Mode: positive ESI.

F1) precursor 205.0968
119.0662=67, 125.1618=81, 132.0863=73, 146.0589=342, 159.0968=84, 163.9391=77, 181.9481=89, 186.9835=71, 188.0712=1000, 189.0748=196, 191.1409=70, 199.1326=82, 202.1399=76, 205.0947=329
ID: Likely formula C11H12N2O2 ([M+H]+, ion C11H13N2O2+). Confidence 0.96. Elutes at 73 s.
Structure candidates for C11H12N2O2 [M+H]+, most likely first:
  0.09 Tryptophan, NC(Cc1c[nH]c2ccccc12)C(=O)O
  0.08 2-(1H-indol-3-ylmethylamino)acetic acid, O=C(O)CNCc1c[nH]c2ccccc12
  0.83 not listed
Peak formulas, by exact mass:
  146.0589 = C9H8NO+ (C2H5NO lost)
  188.0712 = C11H10NO2+ (NH3 lost)
  205.0947 = precursor

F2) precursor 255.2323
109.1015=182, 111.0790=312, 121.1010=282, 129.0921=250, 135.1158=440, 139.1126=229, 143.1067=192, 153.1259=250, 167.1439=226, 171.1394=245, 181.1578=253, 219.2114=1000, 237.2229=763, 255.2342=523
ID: Composition C16H31O2+; not identified further. Confidence 1.00. Elutes at 446 s.
Peak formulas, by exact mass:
  109.1015 = C8H13+
  111.0790 = C7H11O+
  121.1010 = C9H13+
  129.0921 = C7H13O2+
  135.1158 = C10H15+
  139.1126 = C9H15O+
  143.1067 = C8H15O2+
  153.1259 = C10H17O+
  167.1439 = C11H19O+ (C5H12O lost)
  181.1578 = C12H21O+ (C4H10O lost)
  219.2114 = C16H27+ (2 H2O lost)
  237.2229 = C16H29O+ (H2O lost)
  255.2342 = precursor

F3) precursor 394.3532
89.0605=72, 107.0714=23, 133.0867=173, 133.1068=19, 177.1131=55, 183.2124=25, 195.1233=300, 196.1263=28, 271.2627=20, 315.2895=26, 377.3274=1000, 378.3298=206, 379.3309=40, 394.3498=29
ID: Likely formula C21H44O5 ([M+NH4]+, ion C21H48NO5+). Likely class: Organooxygen compounds. Confidence 0.90. Elutes at 437 s.
Structure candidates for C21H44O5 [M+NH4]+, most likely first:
  0.25 2-[2-[2-(2-tridecoxyethoxy)ethoxy]ethoxy]ethanol, CCCCCCCCCCCCCOCCOCCOCCOCCO
  0.03 2-[2-[2-[2-(11-methyldodecoxy)ethoxy]ethoxy]ethoxy]ethanol, CC(C)CCCCCCCCCCOCCOCCOCCOCCO
  0.72 not listed
Peak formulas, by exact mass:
  195.1233 = C8H19O5+
  377.3274 = C21H45O5+ (NH3 lost)
  394.3498 = precursor

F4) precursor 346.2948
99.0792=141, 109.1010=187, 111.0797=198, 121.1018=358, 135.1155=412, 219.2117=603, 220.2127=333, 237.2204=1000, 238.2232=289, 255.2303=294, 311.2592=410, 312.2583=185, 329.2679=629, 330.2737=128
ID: Likely formula C19H36O4 ([M+NH4]+, ion C19H40NO4+). Confidence 0.82. Elutes at 420 s.
Peak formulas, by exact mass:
  99.0792 = C6H11O+
  109.1010 = C8H13+
  111.0797 = C7H11O+
  121.1018 = C9H13+
  135.1155 = C10H15+
  219.2117 = C16H27+
  237.2204 = C16H29O+
  255.2303 = C16H31O2+ (C3H9NO2 lost)
  311.2592 = C19H35O3+ (H2O + NH3 lost)
  329.2679 = C19H37O4+ (NH3 lost)

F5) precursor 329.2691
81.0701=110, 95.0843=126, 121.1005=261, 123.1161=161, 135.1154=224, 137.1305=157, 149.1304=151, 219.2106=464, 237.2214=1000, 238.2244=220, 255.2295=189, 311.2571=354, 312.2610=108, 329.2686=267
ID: Composition C19H37O4+; not identified further. Confidence 1.00. Elutes at 420 s.
Peak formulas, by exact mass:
  81.0701 = C6H9+
  95.0843 = C7H11+
  121.1005 = C9H13+
  123.1161 = C9H15+
  135.1154 = C10H15+
  219.2106 = C16H27+
  237.2214 = C16H29O+ (C3H8O3 lost)
  255.2295 = C16H31O2+ (C3H6O2 lost)
  311.2571 = C19H35O3+ (H2O lost)
  329.2686 = precursor

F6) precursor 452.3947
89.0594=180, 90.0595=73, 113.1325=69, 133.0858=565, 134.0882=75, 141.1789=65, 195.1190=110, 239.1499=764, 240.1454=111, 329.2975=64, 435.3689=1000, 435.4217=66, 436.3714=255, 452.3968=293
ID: Likely formula C24H50O6 ([M+NH4]+, ion C24H54NO6+). Likely class: Organooxygen compounds. Confidence 0.92. Elutes at 454 s.
Structure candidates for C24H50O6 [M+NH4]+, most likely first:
  0.52 CCCCCCCCCCCCCCOCCOCCOCCOCCOCCO
  0.48 not listed
Peak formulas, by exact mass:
  113.1325 = C8H17+
  239.1499 = C10H23O6+
  240.1454 = C9H22NO6+
  435.3689 = C24H51O6+ (NH3 lost)
  452.3968 = precursor

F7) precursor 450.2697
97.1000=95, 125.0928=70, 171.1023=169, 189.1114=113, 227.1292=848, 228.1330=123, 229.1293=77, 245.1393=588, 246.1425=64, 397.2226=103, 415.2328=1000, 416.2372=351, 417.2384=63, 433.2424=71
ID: Ion formula probably C21H40NO9+. Elutes at 267 s.
Peak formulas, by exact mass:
  97.1000 = C7H13+
  171.1023 = C9H15O3+
  189.1114 = C9H17O4+
  227.1292 = C12H19O4+
  245.1393 = C12H21O5+
  397.2226 = C21H33O7+ (2 H2O + NH3 lost)
  415.2328 = C21H35O8+ (H2O + NH3 lost)
  433.2424 = C21H37O9+ (NH3 lost)

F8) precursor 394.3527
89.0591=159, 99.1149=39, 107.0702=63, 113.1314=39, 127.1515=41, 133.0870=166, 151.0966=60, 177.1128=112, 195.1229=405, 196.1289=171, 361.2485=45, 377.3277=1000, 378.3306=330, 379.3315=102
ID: Likely formula C21H44O5 ([M+NH4]+, ion C21H48NO5+). Likely class: Organooxygen compounds. Confidence 0.95. Elutes at 434 s.
Structure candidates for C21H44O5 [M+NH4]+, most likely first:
  0.24 2-[2-[2-(2-tridecoxyethoxy)ethoxy]ethoxy]ethanol, CCCCCCCCCCCCCOCCOCCOCCOCCO
  0.10 2-[2-[2-[2-(11-methyldodecoxy)ethoxy]ethoxy]ethoxy]ethanol, CC(C)CCCCCCCCCCOCCOCCOCCOCCO
  0.03 CCCCCCCCCC(C)CCOCCOCCOCCOCCO (in silico)
  0.63 not listed
Peak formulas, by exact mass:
  107.0702 = C4H11O3+
  151.0966 = C6H15O4+
  195.1229 = C8H19O5+
  377.3277 = C21H45O5+ (NH3 lost)

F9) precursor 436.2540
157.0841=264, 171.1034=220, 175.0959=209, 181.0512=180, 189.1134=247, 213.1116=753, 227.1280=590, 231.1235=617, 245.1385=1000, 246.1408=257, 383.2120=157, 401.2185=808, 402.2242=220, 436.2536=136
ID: Composition C20H38NO9+; not identified further. Likely class: Glycerolipids. Confidence 0.99. Elutes at 251 s.
Peak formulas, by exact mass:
  175.0959 = C8H15O4+
  189.1134 = C9H17O4+
  213.1116 = C11H17O4+
  227.1280 = C12H19O4+
  231.1235 = C11H19O5+
  245.1385 = C12H21O5+
  401.2185 = C20H33O8+ (H2O + NH3 lost)
  436.2536 = precursor

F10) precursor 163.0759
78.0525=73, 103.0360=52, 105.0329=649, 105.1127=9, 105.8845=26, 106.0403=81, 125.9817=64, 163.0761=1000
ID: Composition C10H11O2+; not identified further. Confidence 1.00. Elutes at 377 s.
Structure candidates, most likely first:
  0.38 Allyl benzoate, C=CCOC(=O)c1ccccc1 as [M+H]+
  0.11 Benzoylacetone, CC(=O)CC(=O)c1ccccc1 as [M+H]+
  0.06 3-hydroxypropyl benzoate, O=C(OCCCO)c1ccccc1 as [M+H-H2O]+
  0.45 not listed
Peak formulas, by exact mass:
  105.0329 = C7H5O+ (C3H6O lost)
  163.0761 = precursor

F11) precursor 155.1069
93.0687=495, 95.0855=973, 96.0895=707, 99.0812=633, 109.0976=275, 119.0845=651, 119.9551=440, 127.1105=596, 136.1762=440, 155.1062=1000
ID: Likely formula C9H14O2 ([M+H]+, ion C9H15O2+). Confidence 0.95. Elutes at 221 s.
Structure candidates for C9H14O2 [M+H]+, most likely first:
  0.25 Octahydrocoumarin, trans-(-)-, O=C1CCC2CCCCC2O1
  0.08 Boschnialactone, CC1CCC2CC(=O)OCC12
  0.07 2-oxabicyclo[4.2.2]decan-3-one, O=C1CCC2CCC(CC2)O1
  0.04 2-spiro[3.3]heptan-3-ylacetic acid, O=C(O)CC1CCC12CCC2
  0.56 not listed
Peak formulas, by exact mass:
  93.0687 = C7H9+ (C2H6O2 lost)
  95.0855 = C7H11+ (C2H4O2 lost)
  99.0812 = C6H11O+ (C3H4O lost)
  119.0845 = C9H11+ (2 H2O lost)
  127.1105 = C8H15O+ (CO lost)
  155.1062 = precursor

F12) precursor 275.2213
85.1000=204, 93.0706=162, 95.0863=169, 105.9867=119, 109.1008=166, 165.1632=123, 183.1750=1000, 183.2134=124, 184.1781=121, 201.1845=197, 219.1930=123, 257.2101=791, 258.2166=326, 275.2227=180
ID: Composition C15H31O4+; not identified further. Likely class: Glycerolipids. Confidence 1.00. Elutes at 358 s.
Peak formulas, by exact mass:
  85.1000 = C6H13+
  93.0706 = C7H9+
  95.0863 = C7H11+
  109.1008 = C8H13+
  165.1632 = C12H21+
  183.1750 = C12H23O+ (C3H8O3 lost)
  201.1845 = C12H25O2+ (C3H6O2 lost)
  257.2101 = C15H29O3+ (H2O lost)
  275.2227 = precursor

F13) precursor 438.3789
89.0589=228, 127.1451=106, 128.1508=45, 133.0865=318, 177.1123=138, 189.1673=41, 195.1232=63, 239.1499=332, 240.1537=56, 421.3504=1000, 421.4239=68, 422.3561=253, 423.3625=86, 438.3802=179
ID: Likely formula C23H48O6 ([M+NH4]+, ion C23H52NO6+). Likely class: Organooxygen compounds. Confidence 0.94. Elutes at 433 s.
Structure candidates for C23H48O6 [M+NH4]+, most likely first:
  0.37 2-[2-[2-[2-(2-tridecoxyethoxy)ethoxy]ethoxy]ethoxy]ethanol, CCCCCCCCCCCCCOCCOCCOCCOCCOCCO
  0.03 CCCCCCCCCCC(C)COCCOCCOCCOCCOCCO (in silico)
  0.60 not listed
Peak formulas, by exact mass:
  195.1232 = C8H19O5+
  239.1499 = C10H23O6+
  421.3504 = C23H49O6+ (NH3 lost)
  438.3802 = precursor

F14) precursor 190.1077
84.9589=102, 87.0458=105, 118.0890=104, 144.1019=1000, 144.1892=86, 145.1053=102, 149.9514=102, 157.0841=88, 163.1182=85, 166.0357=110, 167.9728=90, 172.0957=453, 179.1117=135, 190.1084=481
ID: Composition C8H16NO4+; not identified further. Confidence 0.97. Elutes at 131 s.
Peak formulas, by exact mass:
  144.1019 = C7H14NO2+ (CH2O2 lost)
  172.0957 = C8H14NO3+ (H2O lost)
  190.1084 = precursor

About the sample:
Sample origin: Homo sapiens
Mass spectrometer: maXis
Study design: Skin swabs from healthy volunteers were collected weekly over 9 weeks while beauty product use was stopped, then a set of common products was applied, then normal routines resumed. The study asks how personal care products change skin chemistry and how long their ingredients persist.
Time: week 5.5
Treatment: common beauty products applied
Clinical group: healthy
Material: skin swab, Arm
Method: C18 positive ESI, maXis Q-TOF
Title: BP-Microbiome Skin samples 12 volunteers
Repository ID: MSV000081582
